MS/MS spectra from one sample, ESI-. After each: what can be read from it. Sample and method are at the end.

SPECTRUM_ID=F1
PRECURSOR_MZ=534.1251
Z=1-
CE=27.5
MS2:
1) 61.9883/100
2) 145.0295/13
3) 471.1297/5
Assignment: Precursor ion composition C24H24NO13-; no structure assigned.
Peak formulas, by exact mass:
145.0295 C9H5O2-

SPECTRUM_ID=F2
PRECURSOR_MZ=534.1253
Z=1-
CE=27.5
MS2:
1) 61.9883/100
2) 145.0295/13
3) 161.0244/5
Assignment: Formula only (level 4): ion C24H24NO13-; adduct uncertain.
Peak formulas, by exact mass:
161.0244 C9H5O3-
145.0295 C9H5O2-

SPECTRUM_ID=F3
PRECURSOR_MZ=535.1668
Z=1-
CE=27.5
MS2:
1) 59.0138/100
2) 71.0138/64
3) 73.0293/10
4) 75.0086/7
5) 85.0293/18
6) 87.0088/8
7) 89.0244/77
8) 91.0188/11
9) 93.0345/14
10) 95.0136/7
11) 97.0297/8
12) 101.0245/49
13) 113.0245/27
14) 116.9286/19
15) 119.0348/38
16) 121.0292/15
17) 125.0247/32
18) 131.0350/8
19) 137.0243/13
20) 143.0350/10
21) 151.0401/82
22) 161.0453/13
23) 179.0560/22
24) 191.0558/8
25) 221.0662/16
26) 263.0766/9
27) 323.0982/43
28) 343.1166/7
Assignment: Level 3: related to the [M+HCOO]- ion of 2-(hydroxymethyl)-6-[[3,4,5-trihydroxy-6-(4-prop-2-enylphenoxy)oxan-2-yl]methoxy]oxane-3,4,5-triol, C=CCc1ccc(OC2OC(COC3OC(CO)C(O)C(O)C3O)C(O)C(O)C2O)cc1, with +O2 (+31.9898 Da). So [M+HCOO]- of C21H30O13. The link is tentative. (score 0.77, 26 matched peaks).
Peak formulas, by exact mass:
323.0982 C12H19O10-
221.0662 C8H13O7-
179.0560 C6H11O6-
161.0453 C6H9O5-
143.0350 C6H7O4-
131.0350 C5H7O4-
125.0247 C6H5O3-
119.0348 C4H7O4-
113.0245 C5H5O3-
101.0245 C4H5O3-
97.0297 C5H5O2-
95.0136 C5H3O2-
89.0244 C3H5O3-
87.0088 C3H3O3-
85.0293 C4H5O2-
75.0086 C2H3O3-
73.0293 C3H5O2-
71.0138 C3H3O2-
59.0138 C2H3O2-

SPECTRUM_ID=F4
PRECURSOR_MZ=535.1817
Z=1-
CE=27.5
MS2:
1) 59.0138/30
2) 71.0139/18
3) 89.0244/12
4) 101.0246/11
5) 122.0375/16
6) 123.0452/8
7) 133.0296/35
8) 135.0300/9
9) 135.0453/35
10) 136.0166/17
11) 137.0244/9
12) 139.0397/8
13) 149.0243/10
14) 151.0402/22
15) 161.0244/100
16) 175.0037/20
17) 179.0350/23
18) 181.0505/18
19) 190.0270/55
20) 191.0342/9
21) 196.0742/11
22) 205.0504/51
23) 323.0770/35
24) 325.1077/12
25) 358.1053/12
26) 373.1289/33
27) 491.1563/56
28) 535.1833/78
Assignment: C26H31O12-; most likely C26H32O12 as [M-H]-. No structure assigned. (p = 0.77).
Peak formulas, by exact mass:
535.1833 C26H31O12- precursor
491.1563 C24H27O11- (C2H4O lost)
373.1289 C20H21O7-
358.1053 C19H18O7-•
325.1077 C19H17O5-
323.0770 C15H15O8-
205.0504 C11H9O4-
196.0742 C10H12O4-•
190.0270 C10H6O4-•
181.0505 C9H9O4-
179.0350 C9H7O4-
161.0244 C9H5O3-
151.0402 C8H7O3-
149.0243 C8H5O3-
139.0397 C7H7O3-
137.0244 C7H5O3-
136.0166 C7H4O3-•
135.0453 C8H7O2-
135.0300 C4H7O5-
133.0296 C8H5O2-
123.0452 C7H7O2-
122.0375 C7H6O2-•
101.0246 C4H5O3-
89.0244 C3H5O3-
71.0139 C3H3O2-
59.0138 C2H3O2-
Candidates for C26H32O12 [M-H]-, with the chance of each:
COc1cc(CCCO)cc(OC)c1OC1OC(COC(=O)C=Cc2ccc(O)c(O)c2)C(O)C(O)C1O (14%)
COc1cc(C=CC(=O)OCC2OC(OC3=COCC4C(CO)=CCC34)C(O)C(O)C2O)cc(OC)c1O (3%)
other (83%)

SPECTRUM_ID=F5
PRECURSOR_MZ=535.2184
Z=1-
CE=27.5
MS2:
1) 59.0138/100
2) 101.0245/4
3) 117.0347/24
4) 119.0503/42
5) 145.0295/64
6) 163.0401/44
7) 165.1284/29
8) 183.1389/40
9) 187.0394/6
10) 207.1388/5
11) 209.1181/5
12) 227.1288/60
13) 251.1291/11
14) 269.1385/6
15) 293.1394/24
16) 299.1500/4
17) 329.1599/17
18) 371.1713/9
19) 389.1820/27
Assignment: C27H35O11-; most likely C27H36O11 as [M-H]-. No structure assigned. (p = 0.99).
Peak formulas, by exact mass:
389.1820 C18H29O9-
371.1713 C18H27O8-
299.1500 C15H23O6-
293.1394 C16H21O5-
251.1291 C14H19O4-
227.1288 C12H19O4-
209.1181 C12H17O3-
207.1388 C13H19O2-
183.1389 C11H19O2-
165.1284 C11H17O-
163.0401 C9H7O3-
145.0295 C9H5O2-
119.0503 C8H7O-
117.0347 C8H5O-
101.0245 C4H5O3-
59.0138 C2H3O2-

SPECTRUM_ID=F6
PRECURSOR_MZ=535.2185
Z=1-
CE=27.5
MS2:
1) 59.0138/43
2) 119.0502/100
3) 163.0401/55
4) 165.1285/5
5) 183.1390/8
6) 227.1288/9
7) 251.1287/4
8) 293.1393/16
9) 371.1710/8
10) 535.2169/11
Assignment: C27H35O11-; most likely C27H36O11 as [M-H]-. No structure assigned. (p = 0.98).
Peak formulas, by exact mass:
535.2169 C27H35O11- precursor
371.1710 C18H27O8-
293.1393 C16H21O5-
251.1287 C14H19O4-
227.1288 C12H19O4-
183.1390 C11H19O2-
165.1285 C11H17O-
163.0401 C9H7O3-
119.0502 C8H7O-
59.0138 C2H3O2-

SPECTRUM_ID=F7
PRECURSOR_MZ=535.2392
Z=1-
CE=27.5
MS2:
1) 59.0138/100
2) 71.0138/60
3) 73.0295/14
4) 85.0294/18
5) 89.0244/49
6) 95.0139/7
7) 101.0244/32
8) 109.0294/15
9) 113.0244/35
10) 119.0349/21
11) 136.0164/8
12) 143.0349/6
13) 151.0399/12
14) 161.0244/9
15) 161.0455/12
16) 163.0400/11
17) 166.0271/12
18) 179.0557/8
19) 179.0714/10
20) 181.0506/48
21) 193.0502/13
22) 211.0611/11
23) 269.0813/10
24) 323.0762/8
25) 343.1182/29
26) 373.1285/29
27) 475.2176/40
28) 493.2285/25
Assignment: The ion is C24H39O13-. (p = 0.99).
Peak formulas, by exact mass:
493.2285 C22H37O12- (C2H2O lost)
211.0611 C10H11O5-
193.0502 C10H9O4-
181.0506 C9H9O4-
179.0714 C10H11O3-
179.0557 C6H11O6-
166.0271 C8H6O4-•
163.0400 C9H7O3-
161.0455 C6H9O5-
161.0244 C9H5O3-
151.0399 C8H7O3-
143.0349 C6H7O4-
119.0349 C4H7O4-
113.0244 C5H5O3-
109.0294 C6H5O2-
101.0244 C4H5O3-
95.0139 C5H3O2-
89.0244 C3H5O3-
85.0294 C4H5O2-
73.0295 C3H5O2-
71.0138 C3H3O2-
59.0138 C2H3O2-

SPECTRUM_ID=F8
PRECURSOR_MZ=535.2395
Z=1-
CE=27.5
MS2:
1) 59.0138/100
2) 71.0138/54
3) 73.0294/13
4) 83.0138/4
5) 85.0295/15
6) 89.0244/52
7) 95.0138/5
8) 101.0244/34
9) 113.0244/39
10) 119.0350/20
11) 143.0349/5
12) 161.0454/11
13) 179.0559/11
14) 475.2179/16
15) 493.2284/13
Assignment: The ion is C24H39O13-. (p = 0.99).
Peak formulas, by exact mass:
493.2284 C22H37O12- (C2H2O lost)
475.2179 C22H35O11- (C2H4O2 lost)
179.0559 C6H11O6-
161.0454 C6H9O5-
143.0349 C6H7O4-
119.0350 C4H7O4-
113.0244 C5H5O3-
101.0244 C4H5O3-
95.0138 C5H3O2-
89.0244 C3H5O3-
85.0295 C4H5O2-
83.0138 C4H3O2-
73.0294 C3H5O2-
71.0138 C3H3O2-
59.0138 C2H3O2-

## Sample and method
Organism listed for the study: Rosa multiflora
Instrument: Q Exactive
Data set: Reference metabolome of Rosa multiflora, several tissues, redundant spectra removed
